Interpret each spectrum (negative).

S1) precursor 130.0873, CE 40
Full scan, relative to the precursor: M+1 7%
130.0872 999 precursor
85.0296 26 C4H5O2-
73.0290 14 C3H5O2-
59.0136 29 C2H3O2-
What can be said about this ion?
The ion is C6H12NO2-. It comes off at 5.9 min.

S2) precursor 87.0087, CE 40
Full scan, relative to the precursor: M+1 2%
87.0087 999 precursor
84.0780 55
59.0136 99 C2H3O2-
What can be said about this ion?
The ion is C3H3O3-. Another ion of the same compound would help confirm this. It comes off at 6.0 min.

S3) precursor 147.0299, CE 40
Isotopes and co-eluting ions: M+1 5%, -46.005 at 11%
119.0348 999 C4H7O4-
103.9567 86
87.0088 74 C3H3O3-
75.0087 248 C2H3O3-
73.0295 134 C3H5O2-
72.9931 310 C2HO3-
71.0501 401
59.0135 122 C2H3O2-
57.9755 108
Annotation?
The ion is C5H7O5-. It comes off at 6.1 min.

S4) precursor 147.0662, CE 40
147.0666 360 precursor
119.0348 999 C4H7O4-
87.0086 68 C3H3O3-
85.0293 72 C4H5O2-
75.0086 234 C2H3O3-
73.0292 78 C3H5O2-
72.9931 210 C2HO3-
71.0501 370 C4H7O-
71.0138 67 C3H3O2-
63.0375 39
59.0135 152 C2H3O2-
57.9754 81
What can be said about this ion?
The ion is C6H11O4-. It comes off at 6.2 min.

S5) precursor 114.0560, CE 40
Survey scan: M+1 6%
114.0559 999 precursor
84.0091 13 C3H2NO2-
71.0135 8 C3H3O2-
69.9988 12
68.9956 12
66.0348 20 C4H4N-
59.0134 13 C2H3O2-
Which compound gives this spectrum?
The ion is C5H8NO2-. It comes off at 6.3 min.

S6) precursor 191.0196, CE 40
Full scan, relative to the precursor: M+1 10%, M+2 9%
191.0196 837 precursor
173.0089 80 C6H5O6-
161.0093 48
155.0574 351
154.9158 86
147.0299 114
142.9983 35 C5H3O5-
129.0192 340 C5H5O4-
128.0464 34
125.0466 90
118.9806 62
117.0196 46 C4H5O4-
115.0038 64 C4H3O4-
111.0202 41
111.0087 65 C5H3O3-
105.0192 277
103.0035 985 C3H3O4-
101.0242 154 C4H5O3-
99.0086 474 C4H3O3-
89.0243 208 C3H5O3-
87.0087 191 C3H3O3-
85.0294 999 C4H5O2-
83.0138 97 C4H3O2-
75.0087 203 C2H3O3-
73.0296 95 C3H5O2-
72.9930 99 C2HO3-
71.0137 175 C3H3O2-
59.0136 970 C2H3O2-
57.0343 258 C3H5O-
55.0186 68
52.9587 22
52.9032 23
What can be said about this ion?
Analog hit: Gluconic acid | O=C(O)C(O)C(O)C(O)C(O)CO | [M-H-H2O]- | delta +13.9793 | +O -H2. 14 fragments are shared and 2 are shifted. That gives C6H7O7-. Most simply CH2 oxidized to a carbonyl, position undetermined. Treat the relationship as a lead only. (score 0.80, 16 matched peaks). It comes off at 6.7 min.

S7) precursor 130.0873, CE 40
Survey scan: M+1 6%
130.0872 999 precursor
88.0402 18 C3H6NO2-
85.0293 75 C4H5O2-
71.0136 12 C3H3O2-
57.0343 25 C3H5O-
What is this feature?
The ion is C6H12NO2-. It comes off at 6.7 min.

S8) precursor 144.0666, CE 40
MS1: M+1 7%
127.0400 314 C6H7O3-
108.9021 392
102.0562 65 C4H8NO2-
101.0718 550
101.0608 999 C5H9O2-
99.0815 146
99.0451 192 C5H7O2-
88.0401 67 C3H6NO2-
87.0085 195 C3H3O3-
85.0294 113 C4H5O2-
84.0453 113 C4H6NO-
83.0502 870 C5H7O-
83.0139 51 C4H3O2-
81.0345 128 C5H5O-
74.9402 118
74.0247 214 C2H4NO2-
73.0295 111 C3H5O2-
72.9930 54 C2HO3-
72.9431 242
71.0501 106 C4H7O-
71.0137 89 C3H3O2-
59.0136 145 C2H3O2-
58.0296 71 C2H4NO-
57.0344 310 C3H5O-
Identity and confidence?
The ion is C6H10NO3-. It comes off at 6.9 min.

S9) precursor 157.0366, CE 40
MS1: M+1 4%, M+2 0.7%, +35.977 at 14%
140.0099 50 C4H2N3O3-
114.0308 787 C3H4N3O2-
112.9223 95
97.0042 999 C3HN2O2-
71.0250 115 C2H3N2O-
59.0135 184 C2H3O2-
Identity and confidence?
C4H6N4O3, seen as [M-H]-; assigned to Allantoin, NC(=O)NC1N=C(O)N=C1O. It comes off at 6.9 min.
Ranked candidates for C4H6N4O3 [M-H]-: Allantoin, NC(=O)NC1N=C(O)N=C1O (95%) | other (5%)

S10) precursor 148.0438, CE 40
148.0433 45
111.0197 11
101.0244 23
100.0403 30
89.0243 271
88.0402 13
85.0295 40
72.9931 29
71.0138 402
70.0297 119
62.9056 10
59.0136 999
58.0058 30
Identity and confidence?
Unknown. It comes off at 7.0 min.

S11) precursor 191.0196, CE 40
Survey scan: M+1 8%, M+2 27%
191.0197 125 precursor
154.9140 19
148.0432 22
147.0298 81 C5H7O5-
129.0194 151 C5H5O4-
129.0109 21
119.0348 95 C4H7O4-
111.0090 53 C5H3O3-
105.0192 296 C3H5O4-
103.0402 64 C4H7O3-
103.0035 378 C3H3O4-
101.0242 232 C4H5O3-
100.9878 264 C3HO4-
99.0086 101 C4H3O3-
89.0243 220 C3H5O3-
87.0087 257 C3H3O3-
86.0330 19
85.0294 994 C4H5O2-
83.0138 42 C4H3O2-
80.9652 41
75.0088 58 C2H3O3-
73.0294 115 C3H5O2-
72.9931 90 C2HO3-
71.0138 118 C3H3O2-
59.0136 999 C2H3O2-
58.0056 20
57.0343 335 C3H5O-
55.0186 77 C3H3O-
Best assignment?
Likely formula C6H8O7 ([M-H]-, ion C6H7O7-). It comes off at 7.1 min.
Ranked candidates for C6H8O7 [M-H]-: galactaro-1,5-lactone, O=C1OC(C(=O)O)C(O)C(O)C1O (34%) | Glucaro-1,4-lactone, O=C1OC(C(O)C(=O)O)C(O)C1O (20%) | other (46%)

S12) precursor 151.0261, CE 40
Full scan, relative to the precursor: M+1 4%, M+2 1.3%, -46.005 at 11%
151.0260 999 precursor
114.0341 17
109.0040 60 C4HN2O2-
108.0201 272 C4H2N3O-
59.0135 28
Which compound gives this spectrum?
The ion is C5H3N4O2-. It comes off at 7.2 min.

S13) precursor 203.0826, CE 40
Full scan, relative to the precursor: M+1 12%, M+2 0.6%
203.0828 271 precursor
186.0556 60 C11H8NO2-
183.7864 29
159.0926 224 C10H11N2-
156.0563 27
155.9398 28
142.0662 269 C10H8N-
116.0505 999 C8H6N- (*c1c[nH]c2ccccc12)
74.0247 471 C2H4NO2- glycinate
72.0091 309 C2H2NO2-
70.0537 23
Best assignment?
Neutral formula C11H12N2O2 ([M-H]-); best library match Tryptophan, SMILES NC(Cc1c[nH]c2ccccc12)C(=O)O. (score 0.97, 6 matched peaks). It comes off at 7.3 min.

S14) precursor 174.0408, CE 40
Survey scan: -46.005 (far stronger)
174.0408 27 precursor
156.0288 12
155.9469 11
144.0298 22
130.0509 244 C5H8NO3-
128.0351 16
112.0403 999 C5H6NO2-
102.0559 47 C4H8NO2-
100.0403 260 C4H6NO2-
98.0611 42
98.0248 21
89.0243 34
88.0403 227 C3H6NO2-
87.0087 137 C3H3O3-
86.0248 71 C3H4NO2-
85.0294 65 C4H5O2-
84.0455 23
74.0249 19
73.0294 24
72.0455 54 C3H6NO-
71.0138 28
59.0136 25
58.0295 13
What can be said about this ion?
The ion is C6H8NO5-. It comes off at 7.3 min.

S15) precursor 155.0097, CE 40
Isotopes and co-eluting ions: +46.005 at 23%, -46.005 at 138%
155.0096 11 precursor
111.0199 999 C4H3N2O2-
59.0136 733 C2H3O2-
What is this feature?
The ion is C5H3N2O4-. It comes off at 7.3 min.

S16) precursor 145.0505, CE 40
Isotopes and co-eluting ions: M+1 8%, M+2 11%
129.0431 181
103.0647 126
103.0553 861
101.0603 131 C5H9O2-
99.1350 127
89.0243 604 C3H5O3-
87.0087 557 C3H3O3-
85.0294 964 C4H5O2-
72.9931 999 C2HO3-
71.0499 127 C4H7O-
59.0137 404 C2H3O2-
57.0343 298 C3H5O-
What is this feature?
The ion is C6H9O4-. It comes off at 7.4 min.

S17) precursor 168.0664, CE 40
168.0665 164 precursor
148.9269 30
131.1248 27
130.0510 40
124.0767 666 C7H10NO-
122.0607 81 C7H8NO-
121.1101 25
106.0657 39
96.0453 999 C5H6NO-
94.0660 30
88.0405 46 C3H6NO2-
82.9610 49
81.9531 41
69.0345 94 C4H5O-
What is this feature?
The ion is C8H10NO3-. It comes off at 7.5 min.

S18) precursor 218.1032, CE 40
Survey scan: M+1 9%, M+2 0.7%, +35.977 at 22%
218.1026 38 precursor
168.2026 39
146.0822 767 C6H12NO3- (*NC(=O)C(O)C(C)(C)CO)
133.1666 36
116.0717 55 C5H10NO2-
99.0450 36 C5H7O2-
88.0403 999 C3H6NO2-
76.8783 24
71.0502 115 C4H7O- (*C(C)(C)CO)
71.0138 103 C3H3O2-
What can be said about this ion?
C9H17NO5, seen as [M-H]-. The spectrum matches pantothenic acid, CC(C)(CO)C(O)C(=O)NCCC(=O)O (MSI level 2). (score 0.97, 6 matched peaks). It comes off at 7.5 min.

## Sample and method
Study organism: Homo sapiens
Instrument: Thermo Q Exactive Plus Orbitrap
Preparation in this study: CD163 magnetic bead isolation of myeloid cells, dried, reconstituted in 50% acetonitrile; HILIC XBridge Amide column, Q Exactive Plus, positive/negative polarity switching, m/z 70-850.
This injection: material: Brain; chromatography: HILIC; Water''s Xbridge amide (100 x 3mm, 3.5 um)
Data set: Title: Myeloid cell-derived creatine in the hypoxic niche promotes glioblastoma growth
